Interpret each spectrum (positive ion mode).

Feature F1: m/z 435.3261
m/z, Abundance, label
435.325, 999, precursor
229.195, 146, C17H25+
95.086, 140, C7H11+
253.194, 108, C19H25+
185.132, 92, C14H17+
109.101, 90, C8H13+
213.164, 86, C16H21+
215.179, 82, C16H23+
187.148, 81, C14H19+
133.101, 80, C10H13+
145.101, 78, C11H13+
339.232, 78, C23H31O2+ loss of C7H12
161.132, 75, C12H17+
201.163, 74, C15H21+
159.117, 70, C12H15+
123.117, 70, C9H15+
281.226, 69, C21H29+
227.180, 62, C17H23+
351.231, 62, C24H31O2+ loss of C6H12
199.148, 61, C15H19+
147.117, 60, C11H15+
173.132, 57, C13H17+
183.117, 56, C14H15+
295.242, 50, C22H31+
417.314, 48, C30H41O+ loss of H2O
239.179, 47, C18H23+
157.101, 47, C12H13+
121.101, 46, C9H13+
Interpretation: Ion formula C30H43O2+; adduct and structure open. Confidence 1.00. RT 349 s.

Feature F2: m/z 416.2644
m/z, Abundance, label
120.066, 999, C4H10NO3+
57.071, 864, C4H9+
398.253, 646, C21H36NO6+ loss of H2O
380.242, 477, C21H34NO5+ loss of 2 H2O
102.055, 396, C4H8NO2+
121.101, 331, C9H13+
74.061, 284, C3H8NO+
158.081, 276, C7H12NO3+
85.065, 273, C5H9O+
279.195, 271, C17H27O3+
177.127, 249, C12H17O+
297.206, 242, C17H29O4+
204.087, 225, C8H14NO5+
261.184, 165, 
149.133, 163, C11H17+
186.076, 163, C8H12NO4+
362.233, 161, C21H32NO4+ loss of 3 H2O
337.102, 116, 
139.112, 114, C9H15O+
119.086, 112, C9H11+
223.169, 104, C14H23O2+
93.070, 83, C7H9+
56.050, 76, C3H6N+
278.174, 73, 
197.154, 71, C12H21O2+
296.185, 64, C16H26NO4+
334.236, 58, C20H32NO3+ loss of CH6O4
159.116, 58, C12H15+
Interpretation: C21H38NO7+; most likely C21H37NO7 as [M+H]+. No structure assigned. Class: Carboxylic acids and derivatives. Confidence 0.90. RT 356 s.

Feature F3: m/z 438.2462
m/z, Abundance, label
319.188, 999, C17H28NaO4+
438.247, 675, precursor
263.162, 235, C14H24NaO3+
420.236, 165, C21H35NNaO6+ loss of H2O
337.118, 143, 
337.076, 136, 
337.198, 104, C17H30NaO5+
219.135, 71, C12H20NaO2+
376.248, 68, 
301.176, 65, C17H26NaO3+
275.198, 60, C16H28NaO2+
Interpretation: C21H37NNaO7+; most likely C21H37NO7 as [M+Na]+. No structure assigned. Class: Carboxylic acids and derivatives. This ion alone may not settle the call. Confidence 0.84. RT 357 s.

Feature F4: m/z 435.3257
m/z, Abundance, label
435.325, 999, precursor
229.195, 117, C17H25+
95.086, 108, C7H11+
187.148, 92, C14H19+
253.195, 89, C19H25+
185.132, 78, C14H17+
215.179, 72, C16H23+
109.101, 70, C8H13+
213.163, 70, C16H21+
145.101, 68, C11H13+
281.225, 67, C21H29+
159.117, 66, C12H15+
201.163, 60, C15H21+
339.231, 60, C23H31O2+ loss of C7H12
239.179, 59, C18H23+
161.132, 56, C12H17+
147.117, 53, C11H15+
121.101, 51, C9H13+
297.184, 51, C20H25O2+
199.148, 50, C15H19+
417.314, 49, C30H41O+ loss of H2O
351.231, 48, C24H31O2+ loss of C6H12
123.117, 47, C9H15+
173.132, 47, C13H17+
175.148, 45, C13H19+
135.117, 44, C10H15+
183.117, 43, C14H15+
157.101, 42, C12H13+
Interpretation: Ion formula C30H43O2+; adduct and structure open. Confidence 1.00. RT 350 s.

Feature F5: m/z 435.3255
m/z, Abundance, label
435.325, 999, precursor
95.086, 136, C7H11+
229.195, 115, C17H25+
187.148, 100, C14H19+
253.195, 88, C19H25+
123.117, 85, C9H15+
159.117, 79, C12H15+
185.132, 78, C14H17+
109.102, 78, C8H13+
145.101, 75, C11H13+
121.101, 68, C9H13+
201.164, 65, C15H21+
161.132, 64, C12H17+
339.233, 63, C23H31O2+ loss of C7H12
215.179, 62, C16H23+
281.225, 62, C21H29+
213.163, 60, C16H21+
199.148, 57, C15H19+
239.178, 57, C18H23+
183.117, 54, C14H15+
147.116, 54, C11H15+
197.132, 53, C15H17+
135.117, 52, C10H15+
221.153, 46, C14H21O2+
97.101, 45, C7H13+
351.232, 45, C24H31O2+ loss of C6H12
81.070, 45, C6H9+
157.102, 41, C12H13+
Interpretation: Ion formula C30H43O2+; adduct and structure open. Confidence 1.00. RT 352 s.

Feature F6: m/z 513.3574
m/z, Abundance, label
435.325, 999, C30H43O2+ loss of C2H6O3
95.086, 493, C7H11+
177.164, 445, C13H21+
121.101, 198, C9H13+
203.179, 197, C15H23+
407.332, 186, C29H43O+
149.132, 171, C11H17+
123.117, 170, C9H15+
229.194, 149, C17H25+
109.101, 148, C8H13+
215.179, 140, C16H23+
147.116, 131, C11H15+
201.163, 131, C15H21+
107.086, 127, C8H11+
135.117, 113, C10H15+
161.132, 101, C12H17+
281.226, 101, C21H29+
81.070, 100, C6H9+
145.101, 99, C11H13+
137.132, 97, C10H17+
253.195, 93, C19H25+
159.117, 92, C12H15+
187.148, 87, C14H19+
133.101, 80, C10H13+
255.210, 79, C19H27+
157.101, 72, C12H13+
453.335, 72, C30H45O3+ loss of C2H4O2
173.132, 70, C13H17+
Interpretation: Ion formula C32H49O5+; adduct and structure open. Confidence 1.00. RT 349 s.

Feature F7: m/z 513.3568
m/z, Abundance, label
435.325, 999, C30H43O2+ loss of C2H6O3
177.164, 542, C13H21+
95.086, 465, C7H11+
407.330, 245, C29H43O+
109.101, 202, C8H13+
121.101, 196, C9H13+
149.132, 175, C11H17+
147.117, 173, C11H15+
215.179, 150, C16H23+
203.179, 150, C15H23+
229.195, 121, C17H25+
159.117, 120, C12H15+
283.169, 113, C19H23O2+
145.101, 103, C11H13+
135.116, 100, 
81.070, 99, C6H9+
107.086, 99, C8H11+
307.243, 98, C23H31+
137.133, 95, C10H17+
435.270, 94, 
171.117, 93, C13H15+
161.132, 91, C12H17+
295.241, 88, C22H31+
201.163, 86, 
199.147, 84, C15H19+
281.226, 78, C21H29+
123.117, 77, C9H15+
189.163, 76, C14H21+
Interpretation: Ion formula C32H49O5+; adduct and structure open. Confidence 1.00. RT 352 s.

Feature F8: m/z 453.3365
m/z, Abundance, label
435.325, 999, C30H43O2+ loss of H2O
453.336, 616, precursor
95.086, 383, C7H11+
201.164, 196, C15H21+
161.132, 171, C12H17+
147.116, 158, C11H15+
407.332, 157, C29H43O+ loss of CH2O2
229.195, 149, C17H25+
187.148, 136, C14H19+
159.117, 133, C12H15+
215.179, 133, C16H23+
121.101, 127, C9H13+
109.101, 126, C8H13+
221.152, 113, 
173.132, 112, C13H17+
175.148, 109, C13H19+
107.086, 109, C8H11+
281.225, 107, 
213.163, 104, C16H21+
133.101, 102, C10H13+
145.101, 100, C11H13+
149.133, 99, C11H17+
135.117, 97, C10H15+
185.133, 91, C14H17+
253.196, 90, C19H25+
81.071, 87, C6H9+
119.086, 85, C9H11+
177.164, 82, 
Interpretation: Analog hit: Maslinic acid | CC1(C)CCC2(C(=O)O)CCC3(C)C(=CCC4C5(C)CC(O)C(O)C(C)(C)C5CCC43C)C2C1 | [M+H-H2O]+ | delta -2.0157 | -H2. 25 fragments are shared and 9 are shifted. That gives C30H45O3+. The link is tentative. RT 349 s.

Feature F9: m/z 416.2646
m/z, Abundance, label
120.066, 999, C4H10NO3+
57.071, 863, C4H9+
380.242, 530, C21H34NO5+ loss of 2 H2O
398.253, 505, C21H36NO6+ loss of H2O
102.055, 395, C4H8NO2+
74.061, 301, C3H8NO+
121.101, 265, C9H13+
85.065, 245, C5H9O+
279.195, 230, C17H27O3+
177.128, 194, C12H17O+
158.081, 190, C7H12NO3+
297.205, 189, C17H29O4+
204.086, 158, C8H14NO5+
362.232, 155, C21H32NO4+ loss of 3 H2O
149.132, 137, C11H17+
186.075, 127, C8H12NO4+
261.184, 114, 
119.085, 114, C9H11+
139.112, 105, C9H15O+
223.169, 97, C14H23O2+
334.237, 96, C20H32NO3+ loss of CH6O4
337.060, 89, 
56.050, 84, C3H6N+
337.101, 80, 
81.070, 73, C6H9+
159.117, 68, C12H15+
296.186, 52, C16H26NO4+
147.080, 47, C10H11O+
Interpretation: C21H38NO7+; most likely C21H37NO7 as [M+H]+. No structure assigned. Class: Carboxylic acids and derivatives. Confidence 0.90. RT 357 s.

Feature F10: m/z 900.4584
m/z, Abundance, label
435.325, 999, C30H43O2+
453.337, 193, C30H45O3+
229.195, 121, C17H25+
177.164, 94, C13H21+
95.086, 88, C7H11+
417.314, 87, C30H41O+
109.101, 87, C8H13+
201.164, 84, C15H21+
215.179, 74, C16H23+
253.194, 74, C19H25+
145.101, 67, C11H13+
281.224, 65, 
221.153, 63, 
163.148, 58, C12H19+
187.148, 57, C14H19+
407.331, 55, C29H43O+
199.147, 53, 
197.133, 51, C15H17+
227.181, 51, 
149.132, 48, C11H17+
141.019, 46, C6H5O4+
361.287, 44, 
161.132, 43, C12H17+
241.196, 42, C18H25+
147.116, 42, C11H15+
295.243, 40, 
159.116, 38, 
525.021, 38, 
Interpretation: C44H70NO18+; most likely C44H66O18 as [M+NH4]+. No structure assigned. Confidence 0.94. RT 353 s.

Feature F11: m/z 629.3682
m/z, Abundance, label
435.325, 999, C30H43O2+
229.195, 232, C17H25+
221.153, 127, C14H21O2+
95.086, 123, C7H11+
453.336, 109, C30H45O3+
187.148, 106, C14H19+
161.132, 94, C12H17+
147.116, 93, C11H15+
629.368, 90, precursor
215.179, 85, C16H23+
175.148, 83, C13H19+
159.117, 80, C12H15+
185.132, 79, C14H17+
109.101, 79, C8H13+
213.163, 77, C16H21+
121.101, 76, C9H13+
420.301, 73, 
145.101, 71, C11H13+
173.132, 67, C13H17+
141.018, 66, C6H5O4+
253.195, 61, C19H25+
135.117, 61, C10H15+
339.230, 60, 
227.179, 55, C17H23+
119.086, 54, C9H11+
201.164, 50, C15H21+
81.070, 50, C6H9+
199.148, 50, C15H19+
Interpretation: Ion formula C36H53O9+; adduct and structure open. Confidence 0.95. RT 350 s.

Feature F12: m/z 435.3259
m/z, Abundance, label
435.325, 999, precursor
95.086, 135, C7H11+
229.194, 118, C17H25+
187.148, 82, C14H19+
145.101, 70, C11H13+
109.101, 67, C8H13+
281.225, 66, C21H29+
121.101, 65, C9H13+
185.133, 65, C14H17+
253.195, 63, C19H25+
173.133, 62, C13H17+
213.163, 60, C16H21+
201.163, 59, 
159.117, 59, C12H15+
295.242, 58, C22H31+
123.117, 57, C9H15+
147.117, 56, C11H15+
171.117, 52, C13H15+
215.179, 51, C16H23+
417.314, 46, C30H41O+ loss of H2O
133.101, 46, C10H13+
157.101, 42, C12H13+
161.132, 41, C12H17+
227.179, 40, C17H23+
351.231, 40, C24H31O2+ loss of C6H12
199.148, 40, C15H19+
135.117, 40, C10H15+
107.086, 39, C8H11+
Interpretation: Ion formula C30H43O2+; adduct and structure open. Confidence 1.00. RT 353 s.

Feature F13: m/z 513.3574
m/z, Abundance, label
435.326, 999, C30H43O2+ loss of C2H6O3
177.164, 451, C13H21+
95.086, 391, C7H11+
407.331, 202, C29H43O+
149.132, 151, C11H17+
203.179, 135, C15H23+
121.101, 133, C9H13+
123.117, 131, C9H15+
107.086, 130, C8H11+
159.117, 118, C12H15+
109.101, 107, C8H13+
135.117, 103, C10H15+
215.179, 99, C16H23+
147.116, 96, C11H15+
187.148, 91, C14H19+
229.195, 86, C17H25+
201.163, 85, C15H21+
137.132, 83, C10H17+
81.070, 81, C6H9+
145.101, 81, C11H13+
161.132, 77, C12H17+
253.194, 71, 
281.225, 68, 
213.164, 68, C16H21+
173.132, 67, C13H17+
119.086, 64, C9H11+
171.116, 62, C13H15+
183.117, 61, C14H15+
Interpretation: Ion formula C32H49O5+; adduct and structure open. Confidence 1.00. RT 352 s.

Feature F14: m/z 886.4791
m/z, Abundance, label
435.325, 999, C30H43O2+
453.336, 180, C30H45O3+
95.086, 134, C7H11+
229.195, 130, C17H25+
215.179, 78, C16H23+
201.163, 73, C15H21+
407.332, 72, C29H43O+
281.225, 65, C21H29+
109.101, 63, C8H13+
417.315, 62, C30H41O+
221.154, 60, C14H21O2+
339.232, 58, C23H31O2+
253.195, 57, C19H25+
187.148, 56, C14H19+
145.101, 55, C11H13+
213.164, 55, C16H21+
161.132, 51, C12H17+
135.117, 50, C10H15+
141.018, 49, C6H5O4+
185.132, 49, C14H17+
147.117, 49, C11H15+
177.163, 47, C13H21+
159.117, 46, C12H15+
149.133, 45, C11H17+
175.147, 42, C13H19+
163.148, 41, C12H19+
85.029, 41, C4H5O2+
121.101, 39, 
Interpretation: C44H72NO17+; most likely C44H68O17 as [M+NH4]+. No structure assigned. Confidence 0.99. RT 349 s.

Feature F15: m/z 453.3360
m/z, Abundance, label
435.325, 999, C30H43O2+ loss of H2O
453.336, 564, precursor
95.086, 311, C7H11+
201.163, 191, C15H21+
407.331, 151, 
229.195, 150, C17H25+
147.117, 146, C11H15+
215.179, 137, C16H23+
187.148, 127, C14H19+
109.101, 125, C8H13+
159.117, 124, C12H15+
161.132, 118, C12H17+
185.132, 112, C14H17+
145.101, 108, C11H13+
281.226, 106, 
121.101, 104, C9H13+
213.163, 99, C16H21+
173.132, 98, C13H17+
133.101, 95, C10H13+
221.153, 93, 
175.148, 88, C13H19+
135.117, 88, C10H15+
119.086, 82, C9H11+
107.086, 81, C8H11+
81.070, 79, C6H9+
243.210, 77, C18H27+
149.132, 76, C11H17+
199.148, 74, C15H19+
Interpretation: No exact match. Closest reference: a known compound, CC(CCCNc1ccc(O)cc1)C1CCC2C3CC(O)C4CC(O)CCC4(C)C3CCC12C ([M+H]+ 470.3629), shifted by -17.0265 (-H3N). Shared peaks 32, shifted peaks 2. Ion formula C30H45O3+. The formula is firmer than the structure. Possibly an in-source product of F10. RT 350 s.

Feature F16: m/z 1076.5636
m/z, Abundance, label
205.070, 999, C8H13O6+
109.029, 284, C6H5O2+
127.039, 209, C6H7O3+
187.060, 166, C8H11O5+
169.049, 112, C8H9O4+
145.049, 88, C6H9O4+
85.029, 79, C4H5O2+
435.326, 65, C30H43O2+
97.029, 58, C5H5O2+
163.060, 32, 
139.039, 23, 
Interpretation: C52H86NO22+; most likely C52H82O22 as [M+NH4]+. No structure assigned. Confidence 0.97. RT 353 s.

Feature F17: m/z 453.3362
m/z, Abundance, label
435.325, 999, C30H43O2+ loss of H2O
453.336, 588, precursor
95.086, 347, C7H11+
201.163, 196, 
407.331, 186, C29H43O+ loss of CH2O2
159.117, 172, C12H15+
147.117, 139, C11H15+
107.086, 130, C8H11+
229.195, 125, C17H25+
215.179, 124, C16H23+
173.132, 121, C13H17+
177.164, 120, 
109.102, 119, C8H13+
121.101, 112, C9H13+
281.226, 111, 
213.164, 110, C16H21+
187.149, 107, C14H19+
135.117, 106, C10H15+
123.117, 105, C9H15+
175.148, 101, C13H19+
253.194, 99, C19H25+
211.148, 97, C16H19+
161.132, 96, C12H17+
221.153, 94, 
145.101, 85, C11H13+
119.085, 77, C9H11+
227.179, 77, C17H23+
157.101, 75, C12H13+
Interpretation: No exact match. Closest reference: Maslinic acid, CC1(C)CCC2(C(=O)O)CCC3(C)C(=CCC4C5(C)CC(O)C(O)C(C)(C)C5CCC43C)C2C1 ([M+H-H2O]+ 455.3520), shifted by -2.0157 (-H2). (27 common, 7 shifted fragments) Ion formula C30H45O3+. Treat the relationship as a lead only. Possibly an in-source product of F14. RT 353 s.

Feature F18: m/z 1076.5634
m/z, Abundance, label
205.070, 999, C8H13O6+
109.029, 236, C6H5O2+
127.039, 203, C6H7O3+
187.060, 136, C8H11O5+
169.049, 93, C8H9O4+
145.049, 70, C6H9O4+
85.029, 59, C4H5O2+
435.326, 44, C30H43O2+
97.029, 38, 
163.059, 20, 
Interpretation: C52H86NO22+; most likely C52H82O22 as [M+NH4]+. No structure assigned. Confidence 0.97. RT 354 s.

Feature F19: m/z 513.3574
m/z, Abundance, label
435.325, 999, C30H43O2+ loss of C2H6O3
177.164, 440, C13H21+
95.086, 306, C7H11+
407.331, 219, C29H43O+
123.117, 205, C9H15+
107.085, 181, C8H11+
149.132, 175, C11H17+
203.179, 172, C15H23+
201.163, 165, 
337.054, 161, 
147.117, 152, C11H15+
109.101, 146, C8H13+
337.091, 138, 
121.102, 128, C9H13+
453.338, 119, C30H45O3+ loss of C2H4O2
215.180, 102, C16H23+
229.193, 98, 
393.278, 92, C27H37O2+
133.102, 89, C10H13+
83.086, 87, C6H11+
255.210, 84, C19H27+
135.117, 83, C10H15+
383.999, 80, 
339.232, 77, C23H31O2+
157.101, 75, C12H13+
299.195, 75, 
427.507, 74, 
125.096, 70, C8H13O+
Interpretation: Ion formula C32H49O5+; adduct and structure open. Confidence 1.00. RT 353 s.

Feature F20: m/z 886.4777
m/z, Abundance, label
435.325, 999, C30H43O2+
453.335, 245, C30H45O3+
229.195, 128, C17H25+
95.086, 108, C7H11+
215.179, 93, C16H23+
417.317, 73, C30H41O+
201.163, 68, C15H21+
407.330, 65, C29H43O+
253.195, 63, C19H25+
187.149, 62, C14H19+
109.101, 58, C8H13+
281.224, 56, 
85.029, 53, C4H5O2+
339.232, 48, C23H31O2+
213.164, 48, C16H21+
255.210, 44, C19H27+
389.320, 42, C29H41+
221.153, 41, C14H21O2+
175.148, 40, C13H19+
177.163, 39, 
185.132, 36, 
267.211, 36, 
141.018, 35, 
161.132, 34, 
203.179, 34, 
163.148, 34, 
199.149, 33, 
365.246, 33, 
Interpretation: C44H72NO17+; most likely C44H68O17 as [M+NH4]+. No structure assigned. Confidence 0.98. RT 352 s.

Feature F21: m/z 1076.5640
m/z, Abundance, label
205.070, 999, C8H13O6+
109.029, 225, C6H5O2+
127.039, 134, C6H7O3+
169.050, 101, C8H9O4+
1039.091, 93, 
435.327, 89, C30H43O2+
145.050, 78, C6H9O4+
187.060, 74, C8H11O5+
989.380, 71, 
85.028, 66, C4H5O2+
263.222, 61, C14H31O4+
459.457, 60, C32H59O+
128.848, 53, 
Interpretation: C52H86NO22+; most likely C52H82O22 as [M+NH4]+. No structure assigned. Confidence 0.95. RT 354 s.

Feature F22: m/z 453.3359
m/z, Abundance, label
435.325, 999, C30H43O2+ loss of H2O
453.337, 612, precursor
95.086, 383, C7H11+
201.164, 233, C15H21+
159.117, 176, C12H15+
407.331, 139, C29H43O+ loss of CH2O2
133.101, 139, C10H13+
229.195, 135, C17H25+
187.148, 131, C14H19+
145.101, 130, C11H13+
109.101, 128, C8H13+
215.179, 122, C16H23+
135.116, 121, C10H15+
161.132, 113, C12H17+
281.225, 113, C21H29+
149.132, 108, C11H17+
147.117, 106, C11H15+
221.152, 105, 
81.070, 104, C6H9+
175.148, 102, C13H19+
121.101, 101, C9H13+
163.148, 95, C12H19+
119.086, 94, C9H11+
185.132, 90, C14H17+
435.271, 89, 
157.101, 84, C12H13+
199.147, 83, 
213.163, 82, C16H21+
Interpretation: Ion formula C30H45O3+; adduct and structure open. Confidence 1.00. RT 352 s.

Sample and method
Organism or sample type: Neoregelia carolinae
MS platform: Orbitrap Fusion
Sample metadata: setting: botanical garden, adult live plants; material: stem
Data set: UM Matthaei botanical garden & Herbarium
